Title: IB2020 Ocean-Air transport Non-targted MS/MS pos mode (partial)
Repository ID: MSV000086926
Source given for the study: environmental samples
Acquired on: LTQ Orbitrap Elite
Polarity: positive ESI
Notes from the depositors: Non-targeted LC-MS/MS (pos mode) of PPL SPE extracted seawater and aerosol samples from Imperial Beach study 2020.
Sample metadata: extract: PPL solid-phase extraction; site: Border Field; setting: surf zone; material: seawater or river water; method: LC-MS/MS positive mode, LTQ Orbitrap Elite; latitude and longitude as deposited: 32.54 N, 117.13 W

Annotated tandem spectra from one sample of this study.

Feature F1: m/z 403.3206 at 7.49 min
88.0752,10
95.0853,5 = C7H11+
106.0858,16
107.0851,6 = C8H11+
121.1010,5 = C9H13+
123.1166,5 = C9H15+
133.1009,5 = C10H13+
145.1007,7 = C11H13+
151.0750,5 = C9H11O2+
159.1170,7 = C12H15+
163.0750,5 = C10H11O2+
187.1478,5 = C14H19+
199.1481,6 = C15H19+
203.1063,5 = C13H15O2+
213.1636,7 = C16H21+
241.1948,6 = C18H25+
270.2420,13
339.1956,6
349.2876,6 = C26H37+
357.2043,9
367.1510,8
367.1910,6
367.2264,5
367.2994,18 = C26H39O+
385.2001,11
385.2361,5
385.3091,100 = C26H41O2+
403.3177,25 = C26H43O3+ precursor
Composition C26H43O3+; not identified further. Likely class: Steroids and steroid derivatives.
Ranked candidates for C26H42O3 [M+H]+: CC(CCCC(C)(C)O)C1CCC2C(=CC=C3CC(O)CCC3=O)CCCC21C (15%); CC(CCCC(C)(C)O)C1CCC2C(C=CC3=CC(O)CC(O)C3)=CCCC21C (7%); something else (78%)

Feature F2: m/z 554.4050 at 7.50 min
95.0856,1
121.1012,1
141.0909,1
156.1013,11 = C8H14NO2+
195.1390,1
198.1490,2
213.2721,1
235.1698,1
238.1799,4 = C14H24NO2+
240.1601,1
253.1804,1
266.2103,3 = C16H28NO2+
284.2212,6 = C16H30NO3+
294.2057,7 = C17H28NO3+
312.2160,26 = C17H30NO4+
324.2516,2 = C19H34NO3+
444.3443,5 = C28H46NO3+
462.3558,8 = C28H48NO4+
480.3667,10 = C28H50NO5+
500.3701,6 = C31H50NO4+
518.3819,31 = C31H52NO5+
536.3928,43 = C31H54NO6+
554.4032,100 = C31H56NO7+ precursor
Likely formula C31H55NO7 ([M+H]+, ion C31H56NO7+).

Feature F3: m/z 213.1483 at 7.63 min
57.0695,27 = C4H9+
111.0800,3
125.1319,2
127.0749,100 = C7H11O2+
139.0749,9 = C8H11O2+
149.1320,4 = C11H17+
153.1269,3
167.1430,3
171.1375,7 = C10H19O2+
177.1269,3
195.1375,99 = C12H19O2+
213.1483,45 = C12H21O3+ precursor
Composition C12H21O3+; not identified further.

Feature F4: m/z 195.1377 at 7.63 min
57.0695,5 = C4H9+
93.0693,1
95.0850,1
109.0643,1
109.1007,1
111.0799,4 = C7H11O+
127.0749,12 = C7H11O2+
135.1165,1 = C10H15+
137.0956,1
139.0749,28 = C8H11O2+
149.1319,2 = C11H17+
153.1269,2 = C10H17O+
159.1164,1 = C12H15+
167.1426,5 = C11H19O+
177.1268,3 = C12H17O+
195.1373,100 = C12H19O2+ precursor
Composition C12H19O2+; not identified further. Possibly an in-source product of F3.

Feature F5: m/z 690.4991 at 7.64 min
57.0332,27 = C3H5O+
57.9685,4
59.0488,54 = C3H7O+
73.0280,15 = C3H5O2+
73.0648,4
75.0436,44 = C3H7O2+
87.0437,5 = C4H7O2+
89.0593,9 = C4H9O2+
91.0388,9 = C3H7O3+
97.0642,19 = C6H9O+
97.1014,6 = C7H13+
99.0800,20 = C6H11O+
101.0594,17 = C5H9O2+
103.0393,4
103.0754,11 = C5H11O2+
113.0593,32 = C6H9O2+
115.0749,78 = C6H11O2+
117.0906,65 = C6H13O2+
131.0704,8 = C6H11O3+
133.0855,100 = C6H13O3+
156.1017,5 = C8H14NO2+
173.1167,60 = C9H17O3+
175.1327,16 = C9H19O3+
191.1273,38 = C9H19O4+
231.1593,7
249.1687,7 = C12H25O5+
332.9034,4
614.4942,4
Likely formula C33H68O13 ([M+NH4]+, ion C33H72NO13+).

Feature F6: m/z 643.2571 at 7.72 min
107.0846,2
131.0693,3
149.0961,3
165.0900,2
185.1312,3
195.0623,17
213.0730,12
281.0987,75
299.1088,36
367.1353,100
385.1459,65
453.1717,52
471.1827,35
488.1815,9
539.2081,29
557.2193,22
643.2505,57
No confident match or formula.

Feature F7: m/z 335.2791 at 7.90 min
69.0695,18 = C5H9+
71.0851,5 = C5H11+
83.0852,21 = C6H11+
85.1006,4 = C6H13+
89.0593,100
95.0851,6 = C7H11+
97.1007,41 = C7H13+
107.0699,15 = C4H11O3+
109.1005,6 = C8H13+
111.1164,25 = C8H15+
133.0855,40
151.0961,98 = C6H15O4+
161.0955,4
165.0905,5
191.1061,4
207.1366,4
219.1010,4
243.1737,4
257.1529,5
271.1689,8
271.2036,5
289.1809,11
289.2161,5
299.1654,8
299.1970,8
317.0998,6
317.1732,9
317.2103,10
Likely formula C18H38O5 ([M+H]+, ion C18H39O5+).
Ranked candidates for C18H38O5 [M+H]+: 12-[2-[2-(2-hydroxyethoxy)ethoxy]ethoxy]dodecan-1-ol, OCCCCCCCCCCCCOCCOCCOCCO (8%); 1-[2-[2-(2-hydroxyethoxy)ethoxy]ethoxy]dodecan-2-ol, CCCCCCCCCCC(O)COCCOCCOCCO (7%); CCCCCCCCCCCC(O)OCCOCCOCCO (in silico) (3%); something else (82%)

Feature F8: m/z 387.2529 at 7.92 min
155.0852,10
157.1010,2
173.0957,11
183.1165,4
197.1321,4
209.1324,3 = C16H17+
211.1474,3
227.1427,4
233.1529,5
275.1770,3
293.1895,6 = C21H25O+
311.1999,45 = C21H27O2+
312.2032,9
315.2113,4
325.2152,5
333.2206,8 = C24H29O+
334.2235,2
351.2311,15 = C24H31O2+
352.2345,3
369.2416,100 = C24H33O3+
370.2450,23
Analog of 17-phenyl trinor-13,14-dihydro Prostaglandin A2 (O=C(O)CCCC=CCC1C(=O)C=CC1CCC(O)CCc1ccccc1); mass difference +16.0313, +CH4. That gives C24H34O4 ([M+H]+). Treat the relationship as a lead only.
